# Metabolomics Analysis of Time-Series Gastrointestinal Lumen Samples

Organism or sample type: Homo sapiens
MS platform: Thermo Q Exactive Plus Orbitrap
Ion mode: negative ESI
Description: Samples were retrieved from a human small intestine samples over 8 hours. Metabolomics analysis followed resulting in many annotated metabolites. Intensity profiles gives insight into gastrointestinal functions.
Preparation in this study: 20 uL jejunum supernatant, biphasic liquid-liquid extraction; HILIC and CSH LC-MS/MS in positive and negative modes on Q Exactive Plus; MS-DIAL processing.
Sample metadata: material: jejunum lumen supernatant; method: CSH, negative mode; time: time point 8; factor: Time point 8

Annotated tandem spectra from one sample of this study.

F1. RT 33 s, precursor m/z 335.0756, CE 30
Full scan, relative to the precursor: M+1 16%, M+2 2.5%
dominant (above 60% of base peak): 161.023 [C9H5O3-],335.076 [precursor]. minor (5-25%): 135.043 [C8H7O2-],173.044 [C7H9O5-],179.033 [C9H7O4-].
-> Ion C16H15O8-, likely [M-H]- of C16H16O8; structure open. Class: Cinnamic acids and derivatives.
Possible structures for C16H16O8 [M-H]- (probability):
- 3-Caffeoylquinic acid lactone, O=C(C=Cc1ccc(O)c(O)c1)OC1CC2(O)CC(OC2=O)C1O, p=10%
- 4-Caffeoyl-1,5-quinide, O=C(C=Cc1ccc(O)c(O)c1)OC1C(O)CC2(O)CC1OC2=O, p=9%
- 4-o-caffeoylshikimic acid, O=C(C=Cc1ccc(O)c(O)c1)OC1C(O)C=C(C(=O)O)CC1O, p=4%
- Dactylifric acid, O=C(C=Cc1ccc(O)c(O)c1)OC1C=C(C(=O)O)CC(O)C1O, p=4%
- O=C(C=Cc1ccc(O)c(O)c1)OC1CC2(O)CC(O)C1OC2=O, p=3%
- something else, p=70%

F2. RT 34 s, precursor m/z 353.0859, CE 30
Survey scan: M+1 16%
dominant (above 60% of base peak): 191.054 [C7H11O6-]. major (25-60%): 179.033 [C9H7O4-]. minor (5-25%): 135.043 [C8H7O2-],173.044 [C7H9O5-],353.087 [precursor].
-> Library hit: Chlorogenic Acid; C16H18O9; [M-H]-; O=C(C=Cc1ccc(O)c(O)c1)OC1CC(O)(C(=O)O)CC(O)C1O. The isomer Cryptochlorogenic acid (O=C(C=Cc1ccc(O)c(O)c1)OC1C(O)CC(O)(C(=O)O)CC1O) fits about as well. (Organooxygen compounds)

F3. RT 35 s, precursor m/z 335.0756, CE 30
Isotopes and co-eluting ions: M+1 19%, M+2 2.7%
dominant (above 60% of base peak): 161.023 [C9H5O3-],335.076 [precursor]. minor (5-25%): 135.043 [C8H7O2-],173.044 [C7H9O5-],179.033 [C9H7O4-].
-> Ion C16H15O8-, likely [M-H]- of C16H16O8; structure open. Class: Cinnamic acids and derivatives.
Possible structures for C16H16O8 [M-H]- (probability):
- 3-Caffeoylquinic acid lactone, O=C(C=Cc1ccc(O)c(O)c1)OC1CC2(O)CC(OC2=O)C1O, p=10%
- 4-Caffeoyl-1,5-quinide, O=C(C=Cc1ccc(O)c(O)c1)OC1C(O)CC2(O)CC1OC2=O, p=9%
- 4-o-caffeoylshikimic acid, O=C(C=Cc1ccc(O)c(O)c1)OC1C(O)C=C(C(=O)O)CC1O, p=4%
- Dactylifric acid, O=C(C=Cc1ccc(O)c(O)c1)OC1C=C(C(=O)O)CC(O)C1O, p=4%
- O=C(C=Cc1ccc(O)c(O)c1)OC1CC2(O)CC(O)C1OC2=O, p=3%
- something else, p=70%

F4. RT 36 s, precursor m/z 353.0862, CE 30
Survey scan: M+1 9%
dominant (above 60% of base peak): 191.054 [C7H11O6-]. major (25-60%): 179.033 [C9H7O4-]. minor (5-25%): 135.043 [C8H7O2-],173.044 [C7H9O5-],252.915,270.925,353.088 [precursor].
-> Putatively Chlorogenic Acid (C16H18O9, [M-H]-): O=C(C=Cc1ccc(O)c(O)c1)OC1CC(O)(C(=O)O)CC(O)C1O The isomer Cryptochlorogenic acid (O=C(C=Cc1ccc(O)c(O)c1)OC1C(O)CC(O)(C(=O)O)CC1O) fits about as well. Compound class: Organooxygen compounds.

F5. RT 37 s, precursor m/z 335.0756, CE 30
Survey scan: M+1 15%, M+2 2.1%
dominant (above 60% of base peak): 161.023 [C9H5O3-],335.076 [precursor]. minor (5-25%): 135.043 [C8H7O2-],173.044 [C7H9O5-],179.033 [C9H7O4-]. trace (below 5%): 93.033 [C6H5O-].
-> Ion C16H15O8-, likely [M-H]- of C16H16O8; structure open. Class: Cinnamic acids and derivatives.
Possible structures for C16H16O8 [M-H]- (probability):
- 3-Caffeoylquinic acid lactone, O=C(C=Cc1ccc(O)c(O)c1)OC1CC2(O)CC(OC2=O)C1O, p=10%
- 4-Caffeoyl-1,5-quinide, O=C(C=Cc1ccc(O)c(O)c1)OC1C(O)CC2(O)CC1OC2=O, p=9%
- 4-o-caffeoylshikimic acid, O=C(C=Cc1ccc(O)c(O)c1)OC1C(O)C=C(C(=O)O)CC1O, p=4%
- Dactylifric acid, O=C(C=Cc1ccc(O)c(O)c1)OC1C=C(C(=O)O)CC(O)C1O, p=4%
- O=C(C=Cc1ccc(O)c(O)c1)OC1CC2(O)CC(O)C1OC2=O, p=3%
- something else, p=70%

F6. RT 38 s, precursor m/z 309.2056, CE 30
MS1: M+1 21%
dominant (above 60% of base peak): 291.195 [C18H27O3- loss of H2O]. major (25-60%): 209.117 [C12H17O3-],309.205 [precursor]. minor (5-25%): 137.096 [C9H13O-],155.106 [C9H15O2-],165.127 [C11H17O-],171.100 [C9H15O3-],175.039,247.205 [C17H27O- loss of CH2O3],265.070. trace (below 5%): 83.049 [C5H7O-],163.111 [C11H15O-],181.121 [C11H17O2-],185.116 [C10H17O3-],193.122 [C12H17O2-].
-> Composition C18H29O4-; not identified further.

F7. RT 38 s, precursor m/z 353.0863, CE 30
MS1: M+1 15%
dominant (above 60% of base peak): 191.054 [C7H11O6-]. major (25-60%): 179.034 [C9H7O4-]. minor (5-25%): 135.043 [C8H7O2-],173.044 [C7H9O5-],270.925,353.086 [precursor].
-> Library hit: Chlorogenic Acid; C16H18O9; [M-H]-; O=C(C=Cc1ccc(O)c(O)c1)OC1CC(O)(C(=O)O)CC(O)C1O. Ambiguous: Cryptochlorogenic acid (O=C(C=Cc1ccc(O)c(O)c1)OC1C(O)CC(O)(C(=O)O)CC1O) fits too. Belongs to Organic oxygen compounds / Organooxygen compounds.

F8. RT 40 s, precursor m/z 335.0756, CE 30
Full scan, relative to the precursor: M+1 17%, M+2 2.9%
dominant (above 60% of base peak): 161.023 [C9H5O3-],335.075 [precursor]. minor (5-25%): 135.043 [C8H7O2-],173.044 [C7H9O5-],179.033 [C9H7O4-]. trace (below 5%): 93.033 [C6H5O-].
-> Ion C16H15O8-, likely [M-H]- of C16H16O8; structure open.
Possible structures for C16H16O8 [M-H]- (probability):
- 3-Caffeoylquinic acid lactone, O=C(C=Cc1ccc(O)c(O)c1)OC1CC2(O)CC(OC2=O)C1O, p=10%
- 4-Caffeoyl-1,5-quinide, O=C(C=Cc1ccc(O)c(O)c1)OC1C(O)CC2(O)CC1OC2=O, p=9%
- 4-o-caffeoylshikimic acid, O=C(C=Cc1ccc(O)c(O)c1)OC1C(O)C=C(C(=O)O)CC1O, p=4%
- Dactylifric acid, O=C(C=Cc1ccc(O)c(O)c1)OC1C=C(C(=O)O)CC(O)C1O, p=4%
- O=C(C=Cc1ccc(O)c(O)c1)OC1CC2(O)CC(O)C1OC2=O, p=3%
- something else, p=70%

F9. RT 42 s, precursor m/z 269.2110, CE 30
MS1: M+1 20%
dominant (above 60% of base peak): 269.211 [precursor]. trace (below 5%): 143.070 [C7H11O3-],234.118,241.165,251.199 [C16H27O2- loss of H2O].
-> Composition C16H29O3-; not identified further.
Possible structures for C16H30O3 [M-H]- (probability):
- 4-keto palmitic acid, CCCCCCCCCCCCC(=O)CCC(=O)O, p=11%
- 10-keto palmitic acid, CCCCCCC(=O)CCCCCCCCC(=O)O, p=9%
- 11-Oxohexadecanoic acid, CCCCCC(=O)CCCCCCCCCC(=O)O, p=5%
- something else, p=75%

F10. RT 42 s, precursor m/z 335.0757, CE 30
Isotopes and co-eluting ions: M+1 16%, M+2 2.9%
dominant (above 60% of base peak): 161.023 [C9H5O3-]. major (25-60%): 335.076 [precursor]. minor (5-25%): 135.043 [C8H7O2-],173.044 [C7H9O5-],179.033 [C9H7O4-]. trace (below 5%): 93.033 [C6H5O-].
-> Ion C16H15O8-, likely [M-H]- of C16H16O8; structure open.
Possible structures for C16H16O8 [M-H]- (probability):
- 3-Caffeoylquinic acid lactone, O=C(C=Cc1ccc(O)c(O)c1)OC1CC2(O)CC(OC2=O)C1O, p=10%
- 4-Caffeoyl-1,5-quinide, O=C(C=Cc1ccc(O)c(O)c1)OC1C(O)CC2(O)CC1OC2=O, p=9%
- 4-o-caffeoylshikimic acid, O=C(C=Cc1ccc(O)c(O)c1)OC1C(O)C=C(C(=O)O)CC1O, p=4%
- Dactylifric acid, O=C(C=Cc1ccc(O)c(O)c1)OC1C=C(C(=O)O)CC(O)C1O, p=4%
- O=C(C=Cc1ccc(O)c(O)c1)OC1CC2(O)CC(O)C1OC2=O, p=3%
- something else, p=70%

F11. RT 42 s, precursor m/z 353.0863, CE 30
dominant (above 60% of base peak): 191.054 [C7H11O6-]. major (25-60%): 179.033 [C9H7O4-]. minor (5-25%): 135.044 [C8H7O2-],173.044 [C7H9O5-],252.915,270.926.
-> Composition C16H17O9-; not identified further.

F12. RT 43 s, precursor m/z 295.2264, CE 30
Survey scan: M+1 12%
dominant (above 60% of base peak): 295.226 [precursor]. major (25-60%): 277.216 [C18H29O2- loss of H2O]. minor (5-25%): 183.137 [C11H19O2-],195.137 [C12H19O2-]. trace (below 5%): 113.095 [C7H13O-],234.919,274.880,276.877.
-> Composition C18H31O3-; not identified further. Class: Fatty Acyls.
